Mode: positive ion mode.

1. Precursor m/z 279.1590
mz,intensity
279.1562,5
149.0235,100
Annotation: Ion C16H23O4+, likely [M+H]+ of C16H22O4; structure open. Likely class: Benzene and substituted derivatives. RT 10.2 min.
Peak assignments: 279.1562 C16H23O4+ precursor; 149.0235 C8H5O3+
Possible structures for C16H22O4 [M+H]+ (probability): Dibutyl phthalate, CCCCOC(=O)c1ccccc1C(=O)OCCCC (35%); Diisobutyl phthalate, CC(C)COC(=O)c1ccccc1C(=O)OCC(C)C (6%); Octyl hydrogen phthalate, CCCCCCCCOC(=O)c1ccccc1C(=O)O (6%); other (53%)

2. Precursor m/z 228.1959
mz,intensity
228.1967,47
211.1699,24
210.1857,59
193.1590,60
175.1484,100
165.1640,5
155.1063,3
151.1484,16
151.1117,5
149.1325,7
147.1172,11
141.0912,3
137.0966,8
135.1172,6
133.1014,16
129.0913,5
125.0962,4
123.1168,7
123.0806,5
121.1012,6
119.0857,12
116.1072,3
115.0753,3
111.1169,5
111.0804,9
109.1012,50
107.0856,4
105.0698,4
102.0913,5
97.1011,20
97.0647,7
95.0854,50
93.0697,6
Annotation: Composition C13H26NO2+; not identified further. Likely class: Fatty Acyls. RT 9.7 min.
Peak assignments: 228.1967 C13H26NO2+ precursor; 211.1699 C13H23O2+; 210.1857 C13H24NO+; 193.1590 C13H21O+; 175.1484 C13H19+; 165.1640 C12H21+; 151.1484 C11H19+; 151.1117 C10H15O+; 149.1325 C11H17+; 147.1172 C11H15+; 135.1172 C10H15+; 133.1014 C10H13+; 129.0913 C7H13O2+; 123.1168 C9H15+; 123.0806 C8H11O+; 121.1012 C9H13+; 119.0857 C9H11+; 111.1169 C8H15+; 111.0804 C7H11O+; 109.1012 C8H13+; 105.0698 C8H9+; 102.0913 C5H12NO+; 97.1011 C7H13+; 97.0647 C6H9O+; 95.0854 C7H11+; 93.0697 C7H9+

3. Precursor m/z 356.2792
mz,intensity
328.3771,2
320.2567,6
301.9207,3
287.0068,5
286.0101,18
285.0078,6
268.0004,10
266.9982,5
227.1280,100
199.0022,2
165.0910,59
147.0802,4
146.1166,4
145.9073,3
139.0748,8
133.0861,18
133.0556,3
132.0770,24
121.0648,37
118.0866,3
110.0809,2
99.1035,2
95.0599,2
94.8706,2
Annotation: Composition C20H38NO4+; not identified further. RT 6.5 min.
Peak assignments: 227.1280 C12H19O4+; 165.0910 C10H13O2+; 139.0748 C8H11O2+; 121.0648 C8H9O+

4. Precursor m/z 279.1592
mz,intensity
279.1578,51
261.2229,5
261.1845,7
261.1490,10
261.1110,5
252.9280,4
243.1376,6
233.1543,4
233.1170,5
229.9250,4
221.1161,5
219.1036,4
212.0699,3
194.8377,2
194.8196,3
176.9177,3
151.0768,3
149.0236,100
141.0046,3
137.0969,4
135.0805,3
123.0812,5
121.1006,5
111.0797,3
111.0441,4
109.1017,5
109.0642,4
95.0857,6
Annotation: Ion C16H23O4+, likely [M+H]+ of C16H22O4; structure open. Likely class: Benzene and substituted derivatives. RT 1.9 min.
Peak assignments: 279.1578 C16H23O4+ precursor; 261.1490 C16H21O3+; 243.1376 C16H19O2+; 233.1170 C14H17O3+; 149.0236 C8H5O3+; 137.0969 C9H13O+; 123.0812 C8H11O+; 121.1006 C9H13+; 111.0441 C6H7O2+; 109.1017 C8H13+; 109.0642 C7H9O+; 95.0857 C7H11+
Possible structures for C16H22O4 [M+H]+ (probability): Dibutyl phthalate, CCCCOC(=O)c1ccccc1C(=O)OCCCC (10%); Octyl hydrogen phthalate, CCCCCCCCOC(=O)c1ccccc1C(=O)O (4%); Diisobutyl phthalate, CC(C)COC(=O)c1ccccc1C(=O)OCC(C)C (3%); other (83%)

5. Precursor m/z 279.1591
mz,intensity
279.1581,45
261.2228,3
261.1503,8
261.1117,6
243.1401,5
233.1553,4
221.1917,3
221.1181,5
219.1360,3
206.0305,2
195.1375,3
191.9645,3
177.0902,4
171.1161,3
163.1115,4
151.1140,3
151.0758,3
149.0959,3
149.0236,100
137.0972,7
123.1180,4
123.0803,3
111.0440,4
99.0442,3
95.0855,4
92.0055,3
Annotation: Ion C16H23O4+, likely [M+H]+ of C16H22O4; structure open. Likely class: Benzene and substituted derivatives. RT 2.1 min.
Peak assignments: 279.1581 C16H23O4+ precursor; 221.1181 C13H17O3+; 163.1115 C11H15O+; 149.0236 C8H5O3+; 111.0440 C6H7O2+
Possible structures for C16H22O4 [M+H]+ (probability): Dibutyl phthalate, CCCCOC(=O)c1ccccc1C(=O)OCCCC (12%); Octyl hydrogen phthalate, CCCCCCCCOC(=O)c1ccccc1C(=O)O (4%); Diisobutyl phthalate, CC(C)COC(=O)c1ccccc1C(=O)OCC(C)C (3%); other (81%)

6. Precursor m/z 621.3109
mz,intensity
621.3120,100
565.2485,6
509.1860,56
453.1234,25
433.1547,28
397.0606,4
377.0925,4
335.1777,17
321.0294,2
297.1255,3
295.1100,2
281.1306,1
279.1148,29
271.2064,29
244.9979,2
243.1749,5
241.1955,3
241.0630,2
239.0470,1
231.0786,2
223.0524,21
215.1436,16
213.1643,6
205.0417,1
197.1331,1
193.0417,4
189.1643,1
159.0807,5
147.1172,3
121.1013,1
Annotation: Ion C33H51O7P2+, likely [M+H]+ of C33H50O7P2; structure open. Likely class: Benzene and substituted derivatives. RT 12.0 min.
Peak assignments: 621.3120 C33H51O7P2+ precursor; 565.2485 C29H43O7P2+; 509.1860 C25H35O7P2+; 453.1234 C21H27O7P2+; 433.1547 C19H31O7P2+; 397.0606 C17H19O7P2+; 377.0925 C15H23O7P2+; 335.1777 C19H28O3P+; 297.1255 C15H22O4P+; 279.1148 C15H20O3P+; 271.2064 C19H27O+; 244.9979 C5H11O7P2+; 243.1749 C17H23O+; 241.1955 C18H25+; 241.0630 C11H14O4P+; 223.0524 C11H12O3P+; 215.1436 C15H19O+; 213.1643 C16H21+; 159.0807 C11H11O+; 147.1172 C11H15+
Possible structures for C33H50O7P2 [M+H]+ (probability): CC(C)(C)c1ccc(OP2OCC3(CO2)COP(=O)(Oc2ccc(C(C)(C)C)cc2C(C)(C)C)OC3)c(C(C)(C)C)c1 (30%); CC(C)(C)c1ccc(OP2(=O)OCC3(CO2)COP(=O)(c2ccc(C(C)(C)C)cc2C(C)(C)C)OC3)c(C(C)(C)C)c1 (in silico) (4%); other (66%)

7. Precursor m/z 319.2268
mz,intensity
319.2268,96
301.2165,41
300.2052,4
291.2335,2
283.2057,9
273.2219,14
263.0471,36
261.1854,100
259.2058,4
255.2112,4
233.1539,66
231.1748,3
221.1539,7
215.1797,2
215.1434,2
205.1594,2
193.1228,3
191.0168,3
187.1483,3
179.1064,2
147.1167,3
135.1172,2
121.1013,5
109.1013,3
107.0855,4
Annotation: Composition C20H31O3+; not identified further. RT 4.9 min.
Peak assignments: 319.2268 C20H31O3+ precursor; 301.2165 C20H29O2+; 283.2057 C20H27O+; 273.2219 C19H29O+; 261.1854 C17H25O2+; 259.2058 C18H27O+; 255.2112 C19H27+; 233.1539 C15H21O2+; 221.1539 C14H21O2+; 121.1013 C9H13+

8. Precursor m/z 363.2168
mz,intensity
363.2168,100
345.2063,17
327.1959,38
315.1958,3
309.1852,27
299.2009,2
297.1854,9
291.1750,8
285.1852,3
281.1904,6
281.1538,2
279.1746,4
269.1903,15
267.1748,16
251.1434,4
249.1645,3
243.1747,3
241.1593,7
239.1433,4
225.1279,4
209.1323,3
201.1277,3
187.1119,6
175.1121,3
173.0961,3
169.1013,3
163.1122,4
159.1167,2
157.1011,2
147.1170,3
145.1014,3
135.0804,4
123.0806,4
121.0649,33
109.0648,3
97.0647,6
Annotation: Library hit: Hydrocortisone; C21H30O5; [M+H]+; CC12CCC(=O)C=C1CCC1C2C(O)CC2(C)C1CCC2(O)C(=O)CO. Belongs to Lipids and lipid-like molecules / Steroids and steroid derivatives. RT 3.0 min.
Peak assignments: 363.2168 C21H31O5+ precursor; 345.2063 C21H29O4+; 327.1959 C21H27O3+; 315.1958 C20H27O3+; 309.1852 C21H25O2+; 299.2009 C20H27O2+; 297.1854 C20H25O2+; 291.1750 C21H23O+; 285.1852 C19H25O2+; 281.1904 C20H25O+; 279.1746 C20H23O+; 269.1903 C19H25O+; 267.1748 C19H23O+; 251.1434 C18H19O+; 249.1645 C19H21+; 243.1747 C17H23O+; 241.1593 C17H21O+; 201.1277 C14H17O+; 187.1119 C13H15O+; 175.1121 C12H15O+; 173.0961 C12H13O+; 169.1013 C13H13+; 163.1122 C11H15O+; 159.1167 C12H15+; 157.1011 C12H13+; 147.1170 C11H15+; 145.1014 C11H13+; 135.0804 C9H11O+; 123.0806 C8H11O+; 121.0649 C8H9O+; 109.0648 C7H9O+; 97.0647 C6H9O+

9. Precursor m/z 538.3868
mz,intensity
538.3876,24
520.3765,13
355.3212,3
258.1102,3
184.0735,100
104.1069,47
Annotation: LPC 19:0, C27H56NO7P, [M+H]+; lysophosphatidylcholine by its class-specific fragments. RT 10.1 min.
Peak assignments: 538.3876 C27H57NO7P+ precursor; 520.3765 C27H55NO6P+; 184.0735 C5H15NO4P+; 104.1069 C5H14NO+

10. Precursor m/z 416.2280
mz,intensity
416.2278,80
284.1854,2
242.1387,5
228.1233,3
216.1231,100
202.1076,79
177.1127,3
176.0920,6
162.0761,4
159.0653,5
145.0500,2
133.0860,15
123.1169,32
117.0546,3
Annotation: Ion C20H34NO8+, likely [M+H]+ of C20H33NO8; structure open. RT 2.4 min.
Peak assignments: 416.2278 C20H34NO8+ precursor; 242.1387 C12H20NO4+; 216.1231 C10H18NO4+; 202.1076 C9H16NO4+; 176.0920 C7H14NO4+; 159.0653 C7H11O4+; 133.0860 C6H13O3+; 123.1169 C9H15+

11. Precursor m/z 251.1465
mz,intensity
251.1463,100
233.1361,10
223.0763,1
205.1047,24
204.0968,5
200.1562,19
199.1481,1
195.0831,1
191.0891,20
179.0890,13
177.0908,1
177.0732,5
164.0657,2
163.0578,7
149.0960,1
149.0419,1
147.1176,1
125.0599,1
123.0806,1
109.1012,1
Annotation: Tentative composition C15H23OS+. RT 4.7 min.
Peak assignments: 251.1463 C15H23OS+ precursor; 233.1361 C15H21S+; 205.1047 C13H17S+; 204.0968 C13H16S+•; 200.1562 C15H20+•; 199.1481 C15H19+; 191.0891 C12H15S+; 179.0890 C11H15S+; 177.0732 C11H13S+; 163.0578 C10H11S+; 149.0419 C9H9S+; 123.0806 C8H11O+

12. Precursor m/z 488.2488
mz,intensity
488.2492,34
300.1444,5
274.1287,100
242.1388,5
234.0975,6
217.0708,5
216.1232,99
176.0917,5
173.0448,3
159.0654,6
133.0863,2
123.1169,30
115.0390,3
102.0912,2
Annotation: Tentative composition C23H38NO10+. RT 3.6 min.
Peak assignments: 488.2492 C23H38NO10+ precursor; 300.1444 C14H22NO6+; 274.1287 C12H20NO6+; 242.1388 C12H20NO4+; 234.0975 C9H16NO6+; 217.0708 C9H13O6+; 216.1232 C10H18NO4+; 176.0917 C7H14NO4+; 159.0654 C7H11O4+; 123.1169 C9H15+

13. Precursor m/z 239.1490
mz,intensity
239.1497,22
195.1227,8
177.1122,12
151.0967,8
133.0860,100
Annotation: C10H22O6, seen as [M+H]+; assigned to pentaethylene glycol, OCCOCCOCCOCCOCCO. Likely class: Organooxygen compounds. RT 2.3 min.
Peak assignments: 239.1497 C10H23O6+ precursor; 195.1227 C8H19O5+; 177.1122 C8H17O4+ (*CCOCCOCCOCCO); 151.0967 C6H15O4+ (*OCCOCCOCCO); 133.0860 C6H13O3+ (*CCOCCOCCO)
Possible structures for C10H22O6 [M+H]+ (probability): pentaethylene glycol, OCCOCCOCCOCCOCCO (93%); other (7%)

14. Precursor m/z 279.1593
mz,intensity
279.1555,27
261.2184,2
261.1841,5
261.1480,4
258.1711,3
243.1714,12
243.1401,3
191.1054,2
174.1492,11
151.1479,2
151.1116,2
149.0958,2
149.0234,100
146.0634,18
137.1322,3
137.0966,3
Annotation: Ion C16H23O4+, likely [M+H]+ of C16H22O4; structure open. Likely class: Benzene and substituted derivatives. RT 3.3 min.
Peak assignments: 149.0234 C8H5O3+
Possible structures for C16H22O4 [M+H]+ (probability): Dibutyl phthalate, CCCCOC(=O)c1ccccc1C(=O)OCCCC (17%); Octyl hydrogen phthalate, CCCCCCCCOC(=O)c1ccccc1C(=O)O (5%); Diisobutyl phthalate, CC(C)COC(=O)c1ccccc1C(=O)OCC(C)C (4%); other (74%)

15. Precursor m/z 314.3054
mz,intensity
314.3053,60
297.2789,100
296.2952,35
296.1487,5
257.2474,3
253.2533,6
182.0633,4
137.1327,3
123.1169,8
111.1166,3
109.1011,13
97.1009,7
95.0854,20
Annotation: C19H39NO2, seen as [M+H]+. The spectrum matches Heptadecanoyl Ethanolamide, CCCCCCCCCCCCCCCCC(=O)NCCO (MSI level 2). In shorthand, NAE 17:0. The spectrum does not place double bonds or branches. Class: Organonitrogen compounds. RT 9.8 min.
Peak assignments: 314.3053 C19H40NO2+ precursor; 297.2789 C19H37O2+; 296.2952 C19H38NO+; 253.2533 C17H33O+; 123.1169 C9H15+; 111.1166 C8H15+; 109.1011 C8H13+; 97.1009 C7H13+; 95.0854 C7H11+

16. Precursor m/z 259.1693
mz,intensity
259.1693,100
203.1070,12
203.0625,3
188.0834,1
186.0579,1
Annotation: Composition C17H23O2+; not identified further. RT 3.7 min.
Peak assignments: 259.1693 C17H23O2+ precursor; 203.1070 C13H15O2+

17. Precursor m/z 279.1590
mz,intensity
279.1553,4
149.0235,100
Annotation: Ion C16H23O4+, likely [M+H]+ of C16H22O4; structure open. Likely class: Benzene and substituted derivatives. RT 9.3 min.
Peak assignments: 149.0235 C8H5O3+
Possible structures for C16H22O4 [M+H]+ (probability): Dibutyl phthalate, CCCCOC(=O)c1ccccc1C(=O)OCCCC (35%); Diisobutyl phthalate, CC(C)COC(=O)c1ccccc1C(=O)OCC(C)C (7%); Octyl hydrogen phthalate, CCCCCCCCOC(=O)c1ccccc1C(=O)O (6%); other (52%)

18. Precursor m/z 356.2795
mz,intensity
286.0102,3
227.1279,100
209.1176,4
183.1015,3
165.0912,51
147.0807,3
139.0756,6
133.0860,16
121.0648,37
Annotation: Composition C20H38NO4+; not identified further. Likely class: Benzene and substituted derivatives. RT 6.3 min.
Peak assignments: 227.1279 C12H19O4+; 165.0912 C10H13O2+; 139.0756 C8H11O2+; 121.0648 C8H9O+

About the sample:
Organism: Homo sapiens
Mass spectrometer: LTQ Velos ETD
Study design: Cerebrospinal fluid from patients with undiagnosed diseases, their relatives and a reference population of people with no known metabolic disease was analysed by lipidomics and metabolomics. Each patient is compared against the reference population to find outlying metabolites and lipids.
Clinical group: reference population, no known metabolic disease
Material: cerebrospinal fluid
Method: LC-MS/MS lipidomics, positive mode
Dataset: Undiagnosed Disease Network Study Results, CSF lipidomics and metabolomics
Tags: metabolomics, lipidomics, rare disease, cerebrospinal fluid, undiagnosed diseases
